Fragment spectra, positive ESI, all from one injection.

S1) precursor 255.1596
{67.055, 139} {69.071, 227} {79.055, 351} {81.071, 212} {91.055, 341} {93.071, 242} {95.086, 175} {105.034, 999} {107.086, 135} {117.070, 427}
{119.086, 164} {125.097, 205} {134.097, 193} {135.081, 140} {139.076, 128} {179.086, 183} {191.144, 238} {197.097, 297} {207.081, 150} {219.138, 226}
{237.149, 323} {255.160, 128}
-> Ion C14H23O4+, likely [M+H]+ of C14H22O4; structure open. Estimated probability 0.83. tR 854 s.
Annotated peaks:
67.055 C5H7+
69.071 C5H9+
79.055 C6H7+
81.071 C6H9+
91.055 C7H7+
93.071 C7H9+
95.086 C7H11+
105.034 C7H5O+
107.086 C8H11+
117.070 C9H9+
119.086 C9H11+
125.097 C8H13O+
135.081 C9H11O+
139.076 C8H11O2+
191.144 C13H19O+ (loss of CH2O2 + H2O)
219.138 C14H19O2+ (loss of 2 H2O)
237.149 C14H21O3+ (loss of H2O)
255.160 C14H23O4+ precursor

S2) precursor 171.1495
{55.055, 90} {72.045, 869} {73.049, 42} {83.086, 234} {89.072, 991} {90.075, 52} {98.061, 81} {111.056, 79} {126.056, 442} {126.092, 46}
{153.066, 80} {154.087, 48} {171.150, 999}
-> Ion C9H19N2O+, likely [M+H]+ of C9H18N2O; structure open. Estimated probability 0.95. tR 856 s.
Annotated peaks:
55.055 C4H7+
72.045 C3H6NO+ (loss of C6H13N)
83.086 C6H11+ (loss of C3H8N2O)
89.072 C3H9N2O+ (loss of C6H10)
98.061 C5H8NO+ (loss of C4H11N)
126.092 C7H12NO+ (loss of C2H7N)
171.150 C9H19N2O+ precursor
Possible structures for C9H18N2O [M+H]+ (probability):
3-Cyclohexyl-1,1-dimethylurea, CN(C)C(=O)NC1CCCCC1: 20%
none of these: 80%

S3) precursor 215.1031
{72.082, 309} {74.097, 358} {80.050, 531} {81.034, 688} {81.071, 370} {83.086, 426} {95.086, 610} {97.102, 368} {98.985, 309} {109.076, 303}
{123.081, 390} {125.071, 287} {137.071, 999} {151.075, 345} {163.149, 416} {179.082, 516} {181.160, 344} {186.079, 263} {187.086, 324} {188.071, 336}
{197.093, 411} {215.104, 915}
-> Tentative composition C9H15N2O4+. Estimated probability 0.65. tR 859 s.
Annotated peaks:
72.082 C4H10N+
74.097 C4H12N+
80.050 C5H6N+
81.034 C5H5O+
81.071 C6H9+
83.086 C6H11+
95.086 C7H11+
97.102 C7H13+
109.076 C6H9N2+
123.081 C8H11O+ (loss of CH4N2O3)
125.071 C6H9N2O+ (loss of C3H6O3)
137.071 C7H9N2O+ (loss of C2H6O3)
179.082 C9H11N2O2+ (loss of 2 H2O)
197.093 C9H13N2O3+ (loss of H2O)
215.104 C9H15N2O4+ precursor

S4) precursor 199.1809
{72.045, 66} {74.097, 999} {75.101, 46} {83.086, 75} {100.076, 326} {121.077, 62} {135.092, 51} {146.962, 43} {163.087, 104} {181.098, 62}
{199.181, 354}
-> Ion C11H23N2O+, likely [M+H]+ of C11H22N2O; structure open. Likely class: Organic carbonic acids and derivatives. Estimated probability 0.98. tR 860 s.
Annotated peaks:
72.045 C3H6NO+
74.097 C4H12N+
83.086 C6H11+
100.076 C5H10NO+ (loss of C6H13N)
199.181 C11H23N2O+ precursor
Possible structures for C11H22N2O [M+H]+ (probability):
3-cyclohexyl-1,1-diethylurea, CCN(CC)C(=O)NC1CCCCC1: 17%
3-(cyclopentylmethyl)-1,1-diethylurea, CCN(CC)C(=O)NCC1CCCC1: 5%
none of these: 78%

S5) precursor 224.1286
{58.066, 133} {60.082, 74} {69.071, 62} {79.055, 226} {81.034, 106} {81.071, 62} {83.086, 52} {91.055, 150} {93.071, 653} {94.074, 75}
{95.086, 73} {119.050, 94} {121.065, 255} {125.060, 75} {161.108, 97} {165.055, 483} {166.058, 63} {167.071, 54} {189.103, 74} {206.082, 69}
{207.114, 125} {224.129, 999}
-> The ion is C12H18NO3+. Estimated probability 1.00. tR 861 s.
Annotated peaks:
58.066 C3H8N+
60.082 C3H10N+
69.071 C5H9+
79.055 C6H7+
81.034 C5H5O+
81.071 C6H9+
83.086 C6H11+
91.055 C7H7+
93.071 C7H9+
95.086 C7H11+
119.050 C8H7O+
121.065 C8H9O+
125.060 C7H9O2+ (loss of C5H9NO)
165.055 C9H9O3+ (loss of C3H9N)
167.071 C9H11O3+ (loss of C3H7N)
224.129 C12H18NO3+ precursor
Possible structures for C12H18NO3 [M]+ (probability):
tyrosine betaine, C[N+](C)(C)C(Cc1ccc(O)cc1)C(=O)O: 10%
C[N+](C)(C)CC(OC(=O)O)c1ccccc1 (in silico): 5%
none of these: 85%

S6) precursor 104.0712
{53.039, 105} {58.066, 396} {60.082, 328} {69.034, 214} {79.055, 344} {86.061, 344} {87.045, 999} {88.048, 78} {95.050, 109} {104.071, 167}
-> Ion C4H10NO2+, likely [M+H]+ of C4H9NO2; structure open. Estimated probability 0.99. tR 863 s.
Annotated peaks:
58.066 C3H8N+ (loss of CH2O2)
60.082 C3H10N+ (loss of CO2)
69.034 C4H5O+ (loss of H2O + NH3)
86.061 C4H8NO+ (loss of H2O)
87.045 C4H7O2+ (loss of NH3)
104.071 C4H10NO2+ precursor
Possible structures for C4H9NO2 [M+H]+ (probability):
gamma-Aminobutyric acid, NCCCC(=O)O: 16%
none of these: 84%

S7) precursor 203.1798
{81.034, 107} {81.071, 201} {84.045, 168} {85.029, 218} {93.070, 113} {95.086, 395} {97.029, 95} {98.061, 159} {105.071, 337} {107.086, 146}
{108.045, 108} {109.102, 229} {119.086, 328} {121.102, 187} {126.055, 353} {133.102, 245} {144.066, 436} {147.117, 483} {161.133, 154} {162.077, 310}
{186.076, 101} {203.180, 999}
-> The ion is C15H23+. Estimated probability 1.00. tR 874 s.
Annotated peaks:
81.071 C6H9+
93.070 C7H9+
95.086 C7H11+
105.071 C8H9+ (loss of C7H14)
107.086 C8H11+ (loss of C7H12)
109.102 C8H13+ (loss of C7H10)
119.086 C9H11+ (loss of C6H12)
121.102 C9H13+ (loss of C6H10)
133.102 C10H13+ (loss of C5H10)
147.117 C11H15+ (loss of C4H8)
161.133 C12H17+ (loss of C3H6)
203.180 C15H23+ precursor

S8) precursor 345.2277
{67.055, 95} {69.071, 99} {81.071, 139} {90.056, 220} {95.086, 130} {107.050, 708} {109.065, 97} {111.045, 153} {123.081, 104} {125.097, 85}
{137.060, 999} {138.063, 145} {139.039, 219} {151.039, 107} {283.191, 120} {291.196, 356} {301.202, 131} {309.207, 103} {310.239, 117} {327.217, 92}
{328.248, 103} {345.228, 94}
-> Ion C18H33O6+, likely [M+H]+ of C18H32O6; structure open. Estimated probability 0.88. tR 875 s.
Annotated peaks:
67.055 C5H7+
69.071 C5H9+
81.071 C6H9+
95.086 C7H11+
107.050 C7H7O+
109.065 C7H9O+
111.045 C6H7O2+
123.081 C8H11O+
125.097 C8H13O+
137.060 C8H9O2+
139.039 C7H7O3+
151.039 C8H7O3+
283.191 C16H27O4+ (loss of C2H6O2)
291.196 C18H27O3+ (loss of 3 H2O)
301.202 C16H29O5+ (loss of C2H4O)
309.207 C18H29O4+ (loss of 2 H2O)
345.228 C18H33O6+ precursor
Possible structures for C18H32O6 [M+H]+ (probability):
FA 18:2+4O, CCC(O)C1CC(O)C(C=CC(O)CCCCCCCC(=O)O)O1: 6%
delta14-10-PhytoF, CCC(O)C=CC1OC(C(O)CCCCCCCC(=O)O)CC1O: 5%
delta14-9-PhytoF, CCC(O)C=CC(O)C1CC(O)C(CCCCCCCC(=O)O)O1: 4%
none of these: 85%

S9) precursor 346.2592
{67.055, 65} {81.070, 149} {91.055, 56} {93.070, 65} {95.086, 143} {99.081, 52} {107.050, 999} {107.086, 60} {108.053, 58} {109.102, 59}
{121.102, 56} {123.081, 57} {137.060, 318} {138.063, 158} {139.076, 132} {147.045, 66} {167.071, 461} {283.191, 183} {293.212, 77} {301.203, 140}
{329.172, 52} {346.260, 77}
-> The ion is C18H36NO5+. Estimated probability 0.97. tR 879 s.
Annotated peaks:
67.055 C5H7+
81.070 C6H9+
91.055 C7H7+
93.070 C7H9+
95.086 C7H11+
99.081 C6H11O+
107.050 C7H7O+
107.086 C8H11+
109.102 C8H13+
121.102 C9H13+
123.081 C8H11O+
137.060 C8H9O2+
139.076 C8H11O2+
147.045 C9H7O2+
167.071 C9H11O3+
293.212 C18H29O3+ (loss of 2 H2O + NH3)
301.203 C16H29O5+ (loss of C2H7N)
346.260 C18H36NO5+ precursor

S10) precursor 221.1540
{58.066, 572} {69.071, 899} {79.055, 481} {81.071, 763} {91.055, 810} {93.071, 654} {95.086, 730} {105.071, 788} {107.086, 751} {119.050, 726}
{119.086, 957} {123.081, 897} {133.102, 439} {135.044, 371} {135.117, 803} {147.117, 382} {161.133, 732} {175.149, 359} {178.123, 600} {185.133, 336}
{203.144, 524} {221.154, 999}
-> The ion is C14H21O2+. Estimated probability 1.00. tR 882 s.
Annotated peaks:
69.071 C5H9+
79.055 C6H7+
81.071 C6H9+
91.055 C7H7+
93.071 C7H9+
95.086 C7H11+
105.071 C8H9+
107.086 C8H11+
119.050 C8H7O+
119.086 C9H11+
123.081 C8H11O+ (loss of C6H10O)
133.102 C10H13+ (loss of C4H8O2)
135.044 C8H7O2+ (loss of C6H14)
135.117 C10H15+ (loss of C4H6O2)
147.117 C11H15+ (loss of C3H6O2)
161.133 C12H17+ (loss of C2H4O2)
175.149 C13H19+ (loss of CH2O2)
185.133 C14H17+ (loss of 2 H2O)
203.144 C14H19O+ (loss of H2O)
221.154 C14H21O2+ precursor

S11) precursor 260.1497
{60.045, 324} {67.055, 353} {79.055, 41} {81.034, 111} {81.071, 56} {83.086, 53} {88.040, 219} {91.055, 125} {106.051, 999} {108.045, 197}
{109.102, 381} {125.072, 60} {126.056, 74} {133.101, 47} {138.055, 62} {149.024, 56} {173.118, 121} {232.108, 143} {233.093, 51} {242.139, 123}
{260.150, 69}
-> Ion C12H22NO5+, likely [M+H]+ of C12H21NO5; structure open. Estimated probability 0.97. tR 882 s.
Annotated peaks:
60.045 C2H6NO+
67.055 C5H7+
79.055 C6H7+
81.034 C5H5O+
81.071 C6H9+
83.086 C6H11+
88.040 C3H6NO2+
91.055 C7H7+
106.051 C3H8NO3+
108.045 C6H6NO+
109.102 C8H13+
126.056 C6H8NO2+
133.101 C10H13+
138.055 C7H8NO2+
173.118 C9H17O3+ (loss of C3H5NO2)
242.139 C12H20NO4+ (loss of H2O)
260.150 C12H22NO5+ precursor

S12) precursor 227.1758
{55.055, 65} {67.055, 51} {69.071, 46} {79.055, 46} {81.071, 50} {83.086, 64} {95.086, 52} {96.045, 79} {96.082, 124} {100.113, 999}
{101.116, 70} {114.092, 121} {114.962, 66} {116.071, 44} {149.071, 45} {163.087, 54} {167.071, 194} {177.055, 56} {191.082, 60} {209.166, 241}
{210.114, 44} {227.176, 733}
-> The ion is C12H23N2O2+. Estimated probability 0.96. tR 884 s.
Annotated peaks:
55.055 C4H7+
67.055 C5H7+
69.071 C5H9+
79.055 C6H7+
81.071 C6H9+
83.086 C6H11+
95.086 C7H11+
96.045 C5H6NO+
96.082 C6H10N+
100.113 C6H14N+
114.092 C6H12NO+
116.071 C5H10NO2+
209.166 C12H21N2O+ (loss of H2O)
227.176 C12H23N2O2+ precursor

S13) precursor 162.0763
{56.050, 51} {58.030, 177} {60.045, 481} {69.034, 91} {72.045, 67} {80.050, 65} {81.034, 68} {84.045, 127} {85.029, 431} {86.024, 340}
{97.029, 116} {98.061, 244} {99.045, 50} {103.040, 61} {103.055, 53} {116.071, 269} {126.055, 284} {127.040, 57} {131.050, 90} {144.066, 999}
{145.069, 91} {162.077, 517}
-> The ion is C6H12NO4+. Estimated probability 1.00. tR 885 s.
Annotated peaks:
56.050 C3H6N+
58.030 C2H4NO+
60.045 C2H6NO+
69.034 C4H5O+ (loss of C2H7NO3)
72.045 C3H6NO+ (loss of C3H6O3)
80.050 C5H6N+ (loss of CH6O4)
81.034 C5H5O+ (loss of CH7NO3)
84.045 C4H6NO+ (loss of C2H6O3)
85.029 C4H5O2+ (loss of C2H7NO2)
86.024 C3H4NO2+ (loss of C3H8O2)
97.029 C5H5O2+ (loss of CH7NO2)
98.061 C5H8NO+ (loss of CH2O2 + H2O)
99.045 C5H7O2+ (loss of CH5NO2)
103.040 C4H7O3+ (loss of C2H5NO)
116.071 C5H10NO2+ (loss of CH2O2)
126.055 C6H8NO2+ (loss of 2 H2O)
127.040 C6H7O3+ (loss of H2O + NH3)
144.066 C6H10NO3+ (loss of H2O)
162.077 C6H12NO4+ precursor
Possible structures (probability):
2-amino-3,4,5,6-tetrahydroxyhexanal, NC(C=O)C(O)C(O)C(O)CO as [M+H-H2O]+: 11%
Glucosamine, NC1C(O)OC(CO)C(O)C1O as [M+H-H2O]+: 5%
3-amino-2,3-dideoxy-scyllo-inosose, NC1CC(=O)C(O)C(O)C1O as [M+H]+: 3%
none of these: 81%

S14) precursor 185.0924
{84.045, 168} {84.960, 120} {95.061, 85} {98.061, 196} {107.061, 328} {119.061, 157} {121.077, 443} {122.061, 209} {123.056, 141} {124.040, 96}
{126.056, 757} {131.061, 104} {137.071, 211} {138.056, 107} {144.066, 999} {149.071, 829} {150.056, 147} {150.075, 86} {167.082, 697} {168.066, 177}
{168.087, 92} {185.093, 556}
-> The ion is C8H13N2O3+. Estimated probability 0.99. tR 887 s.
Annotated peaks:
84.045 C4H6NO+
95.061 C5H7N2+ (loss of C3H6O3)
98.061 C5H8NO+ (loss of C3H5NO2)
107.061 C6H7N2+ (loss of C2H6O3)
119.061 C7H7N2+ (loss of CH6O3)
121.077 C7H9N2+ (loss of CH2O2 + H2O)
122.061 C7H8NO+ (loss of CH5NO2)
123.056 C6H7N2O+ (loss of C2H6O2)
124.040 C6H6NO2+ (loss of C2H7NO)
126.056 C6H8NO2+ (loss of C2H5NO)
131.061 C8H7N2+ (loss of 3 H2O)
137.071 C7H9N2O+ (loss of CH4O2)
138.056 C7H8NO2+ (loss of CH5NO)
144.066 C6H10NO3+ (loss of C2H3N)
149.071 C8H9N2O+ (loss of 2 H2O)
150.056 C8H8NO2+ (loss of H2O + NH3)
167.082 C8H11N2O2+ (loss of H2O)
168.066 C8H10NO3+ (loss of NH3)
185.093 C8H13N2O3+ precursor

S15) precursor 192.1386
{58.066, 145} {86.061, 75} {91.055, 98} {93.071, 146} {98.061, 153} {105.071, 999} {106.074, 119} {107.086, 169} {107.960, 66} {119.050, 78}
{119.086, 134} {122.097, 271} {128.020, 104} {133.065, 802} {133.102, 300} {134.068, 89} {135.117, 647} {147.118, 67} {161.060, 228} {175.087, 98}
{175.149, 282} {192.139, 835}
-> The ion is C12H18NO+. Estimated probability 0.99. tR 887 s.
Annotated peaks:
58.066 C3H8N+
86.061 C4H8NO+
91.055 C7H7+
93.071 C7H9+ (loss of C5H9NO)
98.061 C5H8NO+ (loss of C7H10)
105.071 C8H9+ (loss of C4H9NO)
107.086 C8H11+ (loss of C4H7NO)
119.050 C8H7O+ (loss of C4H11N)
119.086 C9H11+ (loss of C3H7NO)
122.097 C8H12N+ (loss of C4H6O)
133.065 C9H9O+ (loss of C3H9N)
133.102 C10H13+ (loss of C2H5NO)
135.117 C10H15+ (loss of C2H3NO)
147.118 C11H15+ (loss of CH3NO)
192.139 C12H18NO+ precursor

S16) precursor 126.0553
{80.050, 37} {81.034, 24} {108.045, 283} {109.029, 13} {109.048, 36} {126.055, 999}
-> The ion is C6H8NO2+. Estimated probability 1.00. tR 889 s.
Annotated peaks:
80.050 C5H6N+ (loss of CH2O2)
81.034 C5H5O+ (loss of CH3NO)
108.045 C6H6NO+ (loss of H2O)
109.029 C6H5O2+ (loss of NH3)
126.055 C6H8NO2+ precursor

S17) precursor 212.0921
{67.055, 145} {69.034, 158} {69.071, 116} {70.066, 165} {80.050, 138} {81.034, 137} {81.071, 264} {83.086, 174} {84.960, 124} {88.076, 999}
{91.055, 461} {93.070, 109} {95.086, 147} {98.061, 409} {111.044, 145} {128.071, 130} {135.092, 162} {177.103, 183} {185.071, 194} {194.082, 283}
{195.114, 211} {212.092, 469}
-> The ion is C10H14NO4+. Estimated probability 0.99. tR 892 s.
Annotated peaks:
67.055 C5H7+
69.034 C4H5O+
69.071 C5H9+
70.066 C4H8N+
80.050 C5H6N+
81.034 C5H5O+
81.071 C6H9+
83.086 C6H11+
88.076 C4H10NO+
91.055 C7H7+
93.070 C7H9+
95.086 C7H11+
98.061 C5H8NO+
111.044 C6H7O2+
128.071 C6H10NO2+ (loss of C4H4O2)
194.082 C10H12NO3+ (loss of H2O)
212.092 C10H14NO4+ precursor

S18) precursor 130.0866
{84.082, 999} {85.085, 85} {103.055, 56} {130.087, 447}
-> Ion C6H12NO2+, likely [M+H]+ of C6H11NO2; structure open. Estimated probability 0.91. tR 893 s.
Annotated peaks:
84.082 C5H10N+ (loss of CH2O2)
130.087 C6H12NO2+ precursor

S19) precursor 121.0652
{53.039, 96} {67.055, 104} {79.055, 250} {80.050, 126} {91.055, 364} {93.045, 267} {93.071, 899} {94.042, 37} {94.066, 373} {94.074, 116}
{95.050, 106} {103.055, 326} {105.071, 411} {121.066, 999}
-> The ion is C8H9O+. Estimated probability 1.00. tR 894 s.
Annotated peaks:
53.039 C4H5+ (loss of C4H4O)
67.055 C5H7+ (loss of C3H2O)
79.055 C6H7+ (loss of C2H2O)
91.055 C7H7+ (loss of CH2O)
93.071 C7H9+ (loss of CO)
95.050 C6H7O+ (loss of C2H2)
103.055 C8H7+ (loss of H2O)
121.066 C8H9O+ precursor

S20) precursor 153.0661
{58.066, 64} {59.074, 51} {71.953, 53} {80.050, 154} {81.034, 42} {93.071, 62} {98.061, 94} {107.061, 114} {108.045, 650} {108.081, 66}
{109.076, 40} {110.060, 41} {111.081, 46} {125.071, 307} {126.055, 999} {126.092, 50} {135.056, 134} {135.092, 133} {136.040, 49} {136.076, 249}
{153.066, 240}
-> Ion C7H9N2O2+, likely [M+H]+ of C7H8N2O2; structure open. Estimated probability 0.83. tR 897 s.
Annotated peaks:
80.050 C5H6N+ (loss of C2H3NO2)
81.034 C5H5O+ (loss of C2H4N2O)
98.061 C5H8NO+ (loss of C2HNO)
107.061 C6H7N2+ (loss of CH2O2)
108.045 C6H6NO+ (loss of CH3NO)
109.076 C6H9N2+ (loss of CO2)
110.060 C6H8NO+ (loss of HNCO)
125.071 C6H9N2O+ (loss of CO)
126.055 C6H8NO2+ (loss of HCN)
135.056 C7H7N2O+ (loss of H2O)
136.040 C7H6NO2+ (loss of NH3)
153.066 C7H9N2O2+ precursor

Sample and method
Source: Cyrtopodium glutiniferum
MS platform: Q Exactive Plus
Preparation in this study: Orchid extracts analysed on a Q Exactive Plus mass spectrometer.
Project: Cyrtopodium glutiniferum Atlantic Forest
